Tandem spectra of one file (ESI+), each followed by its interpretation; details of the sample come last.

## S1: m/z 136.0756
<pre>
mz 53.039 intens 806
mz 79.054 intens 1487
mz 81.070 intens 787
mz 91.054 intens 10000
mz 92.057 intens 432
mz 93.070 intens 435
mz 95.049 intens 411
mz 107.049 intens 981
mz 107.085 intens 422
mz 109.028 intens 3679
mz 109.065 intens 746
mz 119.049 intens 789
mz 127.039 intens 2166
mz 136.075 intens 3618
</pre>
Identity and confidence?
Composition C8H10NO+; not identified further. (p = 1.00). tR 96 s.
Peaks:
- 53.039: C4H5+
- 79.054: C6H7+
- 81.070: C6H9+
- 91.054: C7H7+
- 93.070: C7H9+
- 95.049: C6H7O+
- 107.049: C7H7O+
- 109.065: C7H9O+
- 119.049: C8H7O+
- 136.075: C8H10NO+ precursor

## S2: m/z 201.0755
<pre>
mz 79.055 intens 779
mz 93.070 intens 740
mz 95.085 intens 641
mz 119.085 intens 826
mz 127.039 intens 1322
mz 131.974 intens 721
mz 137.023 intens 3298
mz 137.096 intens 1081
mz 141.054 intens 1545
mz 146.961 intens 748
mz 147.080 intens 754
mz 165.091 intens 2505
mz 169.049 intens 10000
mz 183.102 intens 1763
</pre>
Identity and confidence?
C9H13O5+; most likely C9H12O5 as [M+H]+. No structure assigned. (p = 0.96). tR 119 s.
Peaks:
- 79.055: C6H7+
- 93.070: C7H9+
- 95.085: C7H11+
- 127.039: C6H7O3+
- 137.023: C7H5O3+
- 141.054: C7H9O3+
- 169.049: C8H9O4+

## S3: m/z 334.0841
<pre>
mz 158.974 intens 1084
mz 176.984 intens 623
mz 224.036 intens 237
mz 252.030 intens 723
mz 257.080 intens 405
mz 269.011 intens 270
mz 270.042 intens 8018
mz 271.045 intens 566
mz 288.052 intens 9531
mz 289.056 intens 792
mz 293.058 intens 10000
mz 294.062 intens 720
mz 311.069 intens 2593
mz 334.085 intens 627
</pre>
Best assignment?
Not annotated. tR 72 s.

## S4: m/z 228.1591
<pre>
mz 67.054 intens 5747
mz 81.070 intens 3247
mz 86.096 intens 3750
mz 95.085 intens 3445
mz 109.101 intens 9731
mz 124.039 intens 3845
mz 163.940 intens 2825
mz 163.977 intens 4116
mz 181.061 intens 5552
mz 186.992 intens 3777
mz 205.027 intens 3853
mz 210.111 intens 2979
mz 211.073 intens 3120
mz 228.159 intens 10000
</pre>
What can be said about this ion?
Composition C12H22NO3+; not identified further. (p = 0.91). tR 25 s.
Peaks:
- 67.054: C5H7+
- 81.070: C6H9+
- 95.085: C7H11+
- 109.101: C8H13+
- 228.159: C12H22NO3+ precursor

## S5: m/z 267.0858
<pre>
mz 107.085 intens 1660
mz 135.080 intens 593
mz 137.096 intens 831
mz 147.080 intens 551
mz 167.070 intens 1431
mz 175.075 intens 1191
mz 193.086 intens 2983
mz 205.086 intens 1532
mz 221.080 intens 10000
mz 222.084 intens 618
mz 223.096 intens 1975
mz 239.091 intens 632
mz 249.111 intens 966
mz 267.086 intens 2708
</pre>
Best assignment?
Composition C13H15O6+; not identified further. (p = 1.00). tR 147 s.
Peaks:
- 107.085: C8H11+
- 135.080: C9H11O+
- 137.096: C9H13O+
- 147.080: C10H11O+
- 167.070: C9H11O3+
- 175.075: C11H11O2+
- 193.086: C11H13O3+
- 205.086: C12H13O3+
- 221.080: C12H13O4+
- 223.096: C12H15O4+
- 239.091: C12H15O5+
- 267.086: C13H15O6+ precursor

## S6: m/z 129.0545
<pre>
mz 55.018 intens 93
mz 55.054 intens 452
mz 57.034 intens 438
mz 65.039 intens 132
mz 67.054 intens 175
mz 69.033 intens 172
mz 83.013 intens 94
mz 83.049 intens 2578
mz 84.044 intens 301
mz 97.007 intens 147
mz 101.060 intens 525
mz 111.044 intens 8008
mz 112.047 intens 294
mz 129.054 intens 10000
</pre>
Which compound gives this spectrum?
Composition C6H9O3+; not identified further. (p = 1.00). tR 48 s.
Peaks:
- 55.054: C4H7+
- 57.034: C3H5O+
- 83.049: C5H7O+
- 101.060: C5H9O2+
- 111.044: C6H7O2+
- 129.054: C6H9O3+ precursor

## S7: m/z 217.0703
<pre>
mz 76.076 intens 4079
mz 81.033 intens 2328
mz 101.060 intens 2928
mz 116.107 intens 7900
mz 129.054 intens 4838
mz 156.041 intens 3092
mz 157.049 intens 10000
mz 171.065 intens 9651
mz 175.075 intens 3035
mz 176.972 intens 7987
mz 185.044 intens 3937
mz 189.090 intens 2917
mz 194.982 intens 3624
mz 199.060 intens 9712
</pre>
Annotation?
C9H13O6+; most likely C9H12O6 as [M+H]+. No structure assigned. (p = 0.95). tR 38 s.
Peaks:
- 81.033: C5H5O+
- 101.060: C5H9O2+
- 129.054: C6H9O3+
- 156.041: C7H8O4+•
- 157.049: C7H9O4+
- 171.065: C8H11O4+
- 185.044: C8H9O5+
- 199.060: C9H11O5+

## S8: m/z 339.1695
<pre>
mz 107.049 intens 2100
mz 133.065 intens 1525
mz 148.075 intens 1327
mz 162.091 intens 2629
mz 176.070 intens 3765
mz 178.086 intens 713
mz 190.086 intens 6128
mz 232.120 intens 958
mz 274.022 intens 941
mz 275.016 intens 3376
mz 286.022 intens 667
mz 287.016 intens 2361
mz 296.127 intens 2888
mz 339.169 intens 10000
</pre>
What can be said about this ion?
C20H23N2O3+; most likely C20H22N2O3 as [M+H]+. No structure assigned. (p = 0.93). tR 70 s.
Peaks:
- 107.049: C7H7O+
- 133.065: C9H9O+
- 148.075: C9H10NO+
- 162.091: C10H12NO+
- 176.070: C10H10NO2+
- 178.086: C10H12NO2+
- 190.086: C11H12NO2+
- 232.120: C13H16N2O2+•
- 296.127: C18H18NO3+
- 339.169: C20H23N2O3+ precursor

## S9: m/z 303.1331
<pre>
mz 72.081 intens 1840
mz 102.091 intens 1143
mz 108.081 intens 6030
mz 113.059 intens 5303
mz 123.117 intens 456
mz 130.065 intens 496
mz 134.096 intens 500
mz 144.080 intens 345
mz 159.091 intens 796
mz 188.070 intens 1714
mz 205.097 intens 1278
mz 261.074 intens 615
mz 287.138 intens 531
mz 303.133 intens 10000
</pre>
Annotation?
Ion formula probably C16H19N2O4+. (p = 0.82). tR 144 s.
Peaks:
- 72.081: C4H10N+
- 102.091: C5H12NO+
- 108.081: C7H10N+
- 113.059: C6H9O2+
- 123.117: C9H15+
- 130.065: C9H8N+
- 134.096: C9H12N+
- 144.080: C10H10N+
- 159.091: C10H11N2+
- 188.070: C11H10NO2+
- 205.097: C11H13N2O2+
- 303.133: C16H19N2O4+ precursor

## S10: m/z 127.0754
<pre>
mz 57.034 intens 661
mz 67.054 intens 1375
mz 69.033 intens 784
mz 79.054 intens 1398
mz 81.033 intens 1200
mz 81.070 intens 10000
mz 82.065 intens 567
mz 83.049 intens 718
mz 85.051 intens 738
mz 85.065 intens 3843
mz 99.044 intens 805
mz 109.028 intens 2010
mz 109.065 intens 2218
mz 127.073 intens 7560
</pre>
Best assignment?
Composition C7H11O2+; not identified further. (p = 1.00). tR 77 s.
Peaks:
- 57.034: C3H5O+
- 67.054: C5H7+
- 69.033: C4H5O+
- 79.054: C6H7+
- 81.033: C5H5O+
- 81.070: C6H9+
- 83.049: C5H7O+
- 85.065: C5H9O+
- 99.044: C5H7O2+
- 109.065: C7H9O+

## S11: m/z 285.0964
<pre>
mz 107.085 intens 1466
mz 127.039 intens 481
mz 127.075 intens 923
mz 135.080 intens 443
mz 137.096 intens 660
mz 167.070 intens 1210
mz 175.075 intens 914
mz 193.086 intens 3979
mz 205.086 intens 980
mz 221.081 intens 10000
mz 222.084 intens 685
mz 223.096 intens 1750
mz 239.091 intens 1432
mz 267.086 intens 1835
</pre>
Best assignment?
C13H17O7+; most likely C13H16O7 as [M+H]+. No structure assigned. (p = 0.96). tR 131 s.
Peaks:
- 107.085: C8H11+
- 127.039: C6H7O3+
- 127.075: C7H11O2+
- 135.080: C9H11O+
- 137.096: C9H13O+
- 167.070: C9H11O3+
- 175.075: C11H11O2+
- 193.086: C11H13O3+
- 205.086: C12H13O3+
- 221.081: C12H13O4+
- 223.096: C12H15O4+
- 239.091: C12H15O5+
- 267.086: C13H15O6+

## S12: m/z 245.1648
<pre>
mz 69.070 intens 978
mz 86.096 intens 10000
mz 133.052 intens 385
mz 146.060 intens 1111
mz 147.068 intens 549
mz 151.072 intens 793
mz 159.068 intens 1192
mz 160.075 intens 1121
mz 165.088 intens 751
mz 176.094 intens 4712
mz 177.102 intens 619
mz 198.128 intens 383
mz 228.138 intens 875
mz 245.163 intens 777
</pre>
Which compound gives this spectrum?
Ion formula probably C15H21N2O+. (p = 0.78). tR 103 s.
Peaks:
- 69.070: C5H9+
- 86.096: C5H12N+
- 146.060: C9H8NO+
- 159.068: C10H9NO+•
- 160.075: C10H10NO+
- 176.094: C10H12N2O+•
- 177.102: C10H13N2O+
- 228.138: C15H18NO+
- 245.163: C15H21N2O+ precursor

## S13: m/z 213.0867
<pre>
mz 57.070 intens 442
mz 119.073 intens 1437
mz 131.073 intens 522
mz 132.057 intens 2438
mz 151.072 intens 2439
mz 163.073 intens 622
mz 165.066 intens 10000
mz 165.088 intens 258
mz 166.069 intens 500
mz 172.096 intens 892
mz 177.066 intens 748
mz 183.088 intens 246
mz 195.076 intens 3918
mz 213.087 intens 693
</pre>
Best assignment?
[M+H]+ of C9H12N2O4; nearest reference OCC(N)C(O)c1ccc([N+](=O)[O-])cc1, or a close isomer. Belongs to Benzene and substituted derivatives. tR 33 s.
Peaks:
- 119.073: C8H9N+•
- 165.066: C8H9N2O2+
- 177.066: C9H9N2O2+
- 195.076: C9H11N2O3+
- 213.087: C9H13N2O4+ precursor

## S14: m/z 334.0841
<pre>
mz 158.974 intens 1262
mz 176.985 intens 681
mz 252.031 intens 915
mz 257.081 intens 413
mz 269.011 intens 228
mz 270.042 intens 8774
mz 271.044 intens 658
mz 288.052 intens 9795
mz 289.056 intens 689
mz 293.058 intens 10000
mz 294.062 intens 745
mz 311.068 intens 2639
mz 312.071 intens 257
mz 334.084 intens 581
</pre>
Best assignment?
No annotation. tR 60 s.

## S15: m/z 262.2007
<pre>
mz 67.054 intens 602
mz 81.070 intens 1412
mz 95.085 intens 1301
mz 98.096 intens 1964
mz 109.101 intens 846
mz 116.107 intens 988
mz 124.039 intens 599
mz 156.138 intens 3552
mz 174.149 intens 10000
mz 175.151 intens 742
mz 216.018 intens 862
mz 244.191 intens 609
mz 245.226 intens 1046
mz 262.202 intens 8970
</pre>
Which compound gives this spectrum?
Composition C13H28NO4+; not identified further. (p = 0.93). tR 30 s.
Peaks:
- 67.054: C5H7+
- 81.070: C6H9+
- 95.085: C7H11+
- 98.096: C6H12N+
- 109.101: C8H13+
- 116.107: C6H14NO+
- 156.138: C9H18NO+
- 174.149: C9H20NO2+
- 244.191: C13H26NO3+
- 262.202: C13H28NO4+ precursor

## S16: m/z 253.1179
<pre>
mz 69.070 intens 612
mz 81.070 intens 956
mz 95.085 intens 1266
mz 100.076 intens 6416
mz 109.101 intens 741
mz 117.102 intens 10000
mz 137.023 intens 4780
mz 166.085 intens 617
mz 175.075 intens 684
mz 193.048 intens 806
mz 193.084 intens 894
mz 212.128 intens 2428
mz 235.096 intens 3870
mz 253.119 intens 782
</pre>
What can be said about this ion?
C12H17N2O4+; most likely C12H16N2O4 as [M+H]+. No structure assigned. (p = 0.95). tR 51 s.
Peaks:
- 69.070: C5H9+
- 81.070: C6H9+
- 95.085: C7H11+
- 100.076: C5H10NO+
- 109.101: C8H13+
- 117.102: C5H13N2O+
- 137.023: C7H5O3+
- 166.085: C9H12NO2+
- 175.075: C11H11O2+
- 253.119: C12H17N2O4+ precursor

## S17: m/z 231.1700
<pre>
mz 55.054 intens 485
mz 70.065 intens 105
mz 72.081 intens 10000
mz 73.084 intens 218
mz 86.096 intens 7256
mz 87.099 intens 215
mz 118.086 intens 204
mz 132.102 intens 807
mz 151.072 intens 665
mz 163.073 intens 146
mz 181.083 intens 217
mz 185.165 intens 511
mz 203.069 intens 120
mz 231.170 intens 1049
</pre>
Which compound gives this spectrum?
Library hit: ValylIsoleucine; C11H22N2O3; [M+H]+; CCC(C)C(NC(=O)C(N)C(C)C)C(=O)O. No standard was run, so an isomer is possible. Belongs to Carboxylic acids and derivatives. tR 46 s.
Peaks:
- 55.054: C4H7+
- 70.065: C4H8N+
- 72.081: C4H10N+
- 86.096: C5H12N+
- 132.102: C6H14NO2+
- 185.165: C10H21N2O+
- 231.170: C11H23N2O3+ precursor

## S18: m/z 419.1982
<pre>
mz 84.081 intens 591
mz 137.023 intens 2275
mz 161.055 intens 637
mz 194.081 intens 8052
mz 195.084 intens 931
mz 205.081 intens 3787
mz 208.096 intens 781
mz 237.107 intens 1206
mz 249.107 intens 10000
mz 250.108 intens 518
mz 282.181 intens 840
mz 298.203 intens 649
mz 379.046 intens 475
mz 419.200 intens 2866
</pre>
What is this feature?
No confident match or formula. tR 136 s.

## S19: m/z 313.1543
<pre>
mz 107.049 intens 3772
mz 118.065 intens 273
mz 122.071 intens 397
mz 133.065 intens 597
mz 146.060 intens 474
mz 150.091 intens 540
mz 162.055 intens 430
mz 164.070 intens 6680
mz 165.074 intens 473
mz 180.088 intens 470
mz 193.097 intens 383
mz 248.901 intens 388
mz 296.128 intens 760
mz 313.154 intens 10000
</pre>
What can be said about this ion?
C18H21N2O3+; most likely C18H20N2O3 as [M+H]+. No structure assigned. (p = 0.94). tR 34 s.
Peaks:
- 107.049: C7H7O+
- 118.065: C8H8N+
- 133.065: C9H9O+
- 146.060: C9H8NO+
- 150.091: C9H12NO+
- 162.055: C9H8NO2+
- 164.070: C9H10NO2+
- 193.097: C10H13N2O2+
- 296.128: C18H18NO3+
- 313.154: C18H21N2O3+ precursor

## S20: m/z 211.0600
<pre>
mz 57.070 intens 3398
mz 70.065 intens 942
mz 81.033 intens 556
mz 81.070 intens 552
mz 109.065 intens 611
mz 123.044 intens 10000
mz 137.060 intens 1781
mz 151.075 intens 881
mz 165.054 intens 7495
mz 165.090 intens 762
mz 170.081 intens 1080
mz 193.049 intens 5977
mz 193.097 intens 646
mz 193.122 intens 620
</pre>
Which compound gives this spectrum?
C10H11O5+; most likely C10H10O5 as [M+H]+. No structure assigned. (p = 0.97). tR 91 s.
Peaks:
- 81.033: C5H5O+
- 81.070: C6H9+
- 109.065: C7H9O+
- 123.044: C7H7O2+
- 137.060: C8H9O2+
- 165.054: C9H9O3+
- 193.049: C10H9O4+

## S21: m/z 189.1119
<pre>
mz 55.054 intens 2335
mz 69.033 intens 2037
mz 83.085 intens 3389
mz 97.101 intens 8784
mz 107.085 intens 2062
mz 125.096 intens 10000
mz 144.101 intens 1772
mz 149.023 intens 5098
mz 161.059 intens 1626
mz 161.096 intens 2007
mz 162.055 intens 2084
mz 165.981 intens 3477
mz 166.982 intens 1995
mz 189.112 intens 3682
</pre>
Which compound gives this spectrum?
C9H17O4+; most likely C9H16O4 as [M+H]+. No structure assigned. (p = 0.95). tR 85 s.
Peaks:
- 55.054: C4H7+
- 69.033: C4H5O+
- 83.085: C6H11+
- 97.101: C7H13+
- 107.085: C8H11+
- 125.096: C8H13O+
- 189.112: C9H17O4+ precursor

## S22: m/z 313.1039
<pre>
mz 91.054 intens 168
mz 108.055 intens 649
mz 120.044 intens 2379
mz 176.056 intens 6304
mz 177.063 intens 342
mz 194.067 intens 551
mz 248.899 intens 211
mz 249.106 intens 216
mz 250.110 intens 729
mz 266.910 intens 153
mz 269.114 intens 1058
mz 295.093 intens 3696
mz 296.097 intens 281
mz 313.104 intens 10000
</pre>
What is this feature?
Pteroic acid, C14H12N6O3, [M+H]+, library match (level 2). SMILES C(=O)(O)c1ccc(NCc2cnc3[nH]c(N)nc(=O)c3n2)cc1. Belongs to Organoheterocyclic compounds / Pteridines and derivatives. tR 142 s.
Peaks:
- 108.055: C5H6N3+
- 120.044: C7H6NO+
- 176.056: C7H6N5O+
- 194.067: C7H8N5O2+
- 269.114: C13H13N6O+
- 295.093: C14H11N6O2+
- 313.104: C14H13N6O3+ precursor

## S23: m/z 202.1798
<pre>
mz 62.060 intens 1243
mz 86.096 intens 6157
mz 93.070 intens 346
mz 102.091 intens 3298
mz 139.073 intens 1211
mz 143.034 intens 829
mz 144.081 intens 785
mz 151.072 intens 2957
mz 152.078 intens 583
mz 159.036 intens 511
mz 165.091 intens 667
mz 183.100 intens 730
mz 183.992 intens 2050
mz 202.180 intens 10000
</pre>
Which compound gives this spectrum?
Composition C11H24NO2+; not identified further. (p = 0.98). tR 27 s.
Chance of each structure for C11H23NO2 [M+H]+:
- 4-Hydroxy-1-(2-hydroxyethyl)-2,2,6,6-tetramethylpiperidine, CC1(C)CC(O)CC(C)(C)N1CCO, p=0.19
- none of these, p=0.81
Peaks:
- 62.060: C2H8NO+
- 86.096: C5H12N+
- 93.070: C7H9+
- 102.091: C5H12NO+
- 202.180: C11H24NO2+ precursor

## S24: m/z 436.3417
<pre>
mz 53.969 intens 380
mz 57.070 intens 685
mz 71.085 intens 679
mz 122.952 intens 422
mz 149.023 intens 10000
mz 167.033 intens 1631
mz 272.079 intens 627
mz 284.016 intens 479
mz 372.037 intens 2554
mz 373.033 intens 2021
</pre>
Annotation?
C26H46NO4+; most likely C26H42O4 as [M+NH4]+. No structure assigned. Likely class: Benzene and substituted derivatives. (p = 0.97). tR 92 s.
Peaks:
- 57.070: C4H9+
- 71.085: C5H11+
- 149.023: C8H5O3+
- 167.033: C8H7O4+

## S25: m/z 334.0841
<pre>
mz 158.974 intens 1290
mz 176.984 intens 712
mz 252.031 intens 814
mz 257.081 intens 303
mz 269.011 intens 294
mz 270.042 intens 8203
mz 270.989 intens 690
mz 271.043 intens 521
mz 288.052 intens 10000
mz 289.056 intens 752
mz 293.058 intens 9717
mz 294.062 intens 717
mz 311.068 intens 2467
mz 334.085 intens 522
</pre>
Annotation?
Unknown. tR 85 s.

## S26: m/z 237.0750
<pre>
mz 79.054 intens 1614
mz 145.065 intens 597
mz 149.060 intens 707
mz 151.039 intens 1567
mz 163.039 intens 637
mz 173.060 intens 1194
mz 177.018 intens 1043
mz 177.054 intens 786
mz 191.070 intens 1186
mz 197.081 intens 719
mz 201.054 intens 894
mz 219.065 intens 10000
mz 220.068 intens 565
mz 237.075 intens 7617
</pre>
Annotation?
Composition C12H13O5+; not identified further. (p = 1.00). tR 123 s.
Peaks:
- 79.054: C6H7+
- 145.065: C10H9O+
- 149.060: C9H9O2+
- 151.039: C8H7O3+
- 163.039: C9H7O3+
- 173.060: C11H9O2+
- 177.018: C9H5O4+
- 177.054: C10H9O3+
- 191.070: C11H11O3+
- 201.054: C12H9O3+
- 219.065: C12H11O4+
- 237.075: C12H13O5+ precursor

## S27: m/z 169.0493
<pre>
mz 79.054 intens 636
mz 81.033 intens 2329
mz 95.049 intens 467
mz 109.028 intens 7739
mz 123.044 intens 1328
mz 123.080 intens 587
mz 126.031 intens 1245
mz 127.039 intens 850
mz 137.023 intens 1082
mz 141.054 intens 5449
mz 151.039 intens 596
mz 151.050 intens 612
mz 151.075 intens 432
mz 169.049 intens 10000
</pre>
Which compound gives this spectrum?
Composition C8H9O4+; not identified further. (p = 1.00). tR 130 s.
Peaks:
- 79.054: C6H7+
- 81.033: C5H5O+
- 95.049: C6H7O+
- 109.028: C6H5O2+
- 123.044: C7H7O2+
- 126.031: C6H6O3+•
- 127.039: C6H7O3+
- 137.023: C7H5O3+
- 141.054: C7H9O3+
- 151.039: C8H7O3+
- 169.049: C8H9O4+ precursor

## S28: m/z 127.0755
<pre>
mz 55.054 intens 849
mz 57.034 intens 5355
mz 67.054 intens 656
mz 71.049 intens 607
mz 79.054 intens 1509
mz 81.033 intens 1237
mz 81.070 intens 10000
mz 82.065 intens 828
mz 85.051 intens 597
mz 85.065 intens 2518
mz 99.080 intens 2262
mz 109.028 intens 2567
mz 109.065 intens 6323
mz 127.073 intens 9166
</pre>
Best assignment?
C7H11O2+; most likely C7H10O2 as [M+H]+. No structure assigned. (p = 0.87). tR 118 s.
Peaks:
- 55.054: C4H7+
- 57.034: C3H5O+
- 67.054: C5H7+
- 71.049: C4H7O+
- 79.054: C6H7+
- 81.033: C5H5O+
- 81.070: C6H9+
- 85.065: C5H9O+
- 99.080: C6H11O+
- 109.065: C7H9O+

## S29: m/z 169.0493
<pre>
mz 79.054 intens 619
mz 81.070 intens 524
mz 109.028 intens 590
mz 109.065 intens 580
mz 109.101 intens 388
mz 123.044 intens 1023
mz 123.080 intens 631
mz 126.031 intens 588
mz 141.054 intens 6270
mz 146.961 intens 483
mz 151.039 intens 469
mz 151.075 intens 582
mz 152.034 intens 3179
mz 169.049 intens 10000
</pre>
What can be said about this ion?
C8H9O4+; most likely C8H8O4 as [M+H]+. No structure assigned. (p = 0.90). tR 55 s.
Chance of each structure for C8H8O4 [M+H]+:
- 2,6-Dimethoxyquinone, COC1=CC(=O)C=C(OC)C1=O, p=0.09
- 3-methoxy-6-methylcyclohex-5-ene-1,2,4-trione, COC1C(=O)C=C(C)C(=O)C1=O, p=0.06
- none of these, p=0.85
Peaks:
- 79.054: C6H7+
- 81.070: C6H9+
- 109.028: C6H5O2+
- 123.044: C7H7O2+
- 141.054: C7H9O3+
- 151.039: C8H7O3+
- 169.049: C8H9O4+ precursor

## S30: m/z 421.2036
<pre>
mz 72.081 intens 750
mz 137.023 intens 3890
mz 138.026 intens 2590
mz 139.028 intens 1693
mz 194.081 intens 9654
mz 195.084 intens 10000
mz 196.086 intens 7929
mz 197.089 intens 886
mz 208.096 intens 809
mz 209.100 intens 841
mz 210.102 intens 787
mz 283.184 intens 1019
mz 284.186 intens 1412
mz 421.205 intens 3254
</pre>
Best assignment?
No annotation. tR 82 s.

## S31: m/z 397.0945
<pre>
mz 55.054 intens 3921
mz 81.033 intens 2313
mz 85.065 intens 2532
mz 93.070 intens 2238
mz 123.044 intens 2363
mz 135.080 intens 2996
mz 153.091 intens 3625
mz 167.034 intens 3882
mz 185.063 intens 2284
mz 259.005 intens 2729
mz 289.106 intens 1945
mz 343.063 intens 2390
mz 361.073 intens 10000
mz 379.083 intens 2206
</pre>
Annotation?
C18H21O8S+; most likely C18H20O8S as [M+H]+. No structure assigned. (p = 0.97). tR 140 s.
Peaks:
- 55.054: C4H7+
- 81.033: C5H5O+
- 85.065: C5H9O+
- 93.070: C7H9+
- 123.044: C7H7O2+
- 135.080: C9H11O+
- 153.091: C9H13O2+
- 167.034: C8H7O4+
- 185.063: C9H13O2S+
- 343.063: C18H15O5S+
- 361.073: C18H17O6S+
- 379.083: C18H19O7S+

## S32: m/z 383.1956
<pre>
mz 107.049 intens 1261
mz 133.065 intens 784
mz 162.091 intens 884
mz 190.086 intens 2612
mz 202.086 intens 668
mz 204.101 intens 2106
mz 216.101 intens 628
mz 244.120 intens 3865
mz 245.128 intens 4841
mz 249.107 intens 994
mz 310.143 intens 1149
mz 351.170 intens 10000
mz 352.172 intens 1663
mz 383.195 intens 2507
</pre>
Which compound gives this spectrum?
C22H27N2O4+; most likely C22H26N2O4 as [M+H]+. No structure assigned. (p = 0.98). tR 136 s.
Peaks:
- 107.049: C7H7O+
- 133.065: C9H9O+
- 162.091: C10H12NO+
- 190.086: C11H12NO2+
- 202.086: C12H12NO2+
- 204.101: C12H14NO2+
- 216.101: C13H14NO2+
- 244.120: C14H16N2O2+•
- 245.128: C14H17N2O2+
- 310.143: C19H20NO3+
- 351.170: C21H23N2O3+
- 383.195: C22H27N2O4+ precursor

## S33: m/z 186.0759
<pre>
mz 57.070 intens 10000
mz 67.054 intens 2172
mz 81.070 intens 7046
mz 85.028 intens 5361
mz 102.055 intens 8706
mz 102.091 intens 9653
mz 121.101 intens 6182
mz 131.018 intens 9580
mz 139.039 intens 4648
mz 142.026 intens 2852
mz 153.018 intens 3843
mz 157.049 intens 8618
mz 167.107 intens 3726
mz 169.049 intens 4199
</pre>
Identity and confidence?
Composition C8H12NO4+; not identified further. (p = 0.93). tR 68 s.
Peaks:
- 57.070: C4H9+
- 67.054: C5H7+
- 81.070: C6H9+
- 85.028: C4H5O2+
- 102.055: C4H8NO2+
- 102.091: C5H12NO+
- 139.039: C7H7O3+
- 142.026: C6H6O4+•
- 157.049: C7H9O4+
- 169.049: C8H9O4+

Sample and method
Source given for the study: Alternaria
Acquired on: Q Exactive
Study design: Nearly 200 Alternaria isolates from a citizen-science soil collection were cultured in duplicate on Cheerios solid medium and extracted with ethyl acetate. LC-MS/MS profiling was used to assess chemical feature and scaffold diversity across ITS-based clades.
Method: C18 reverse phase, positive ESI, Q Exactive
Material: fungal culture extract
Extract: ethyl acetate
Time: 3 weeks
Data set: Chemical and Genetic Fungal Diversity
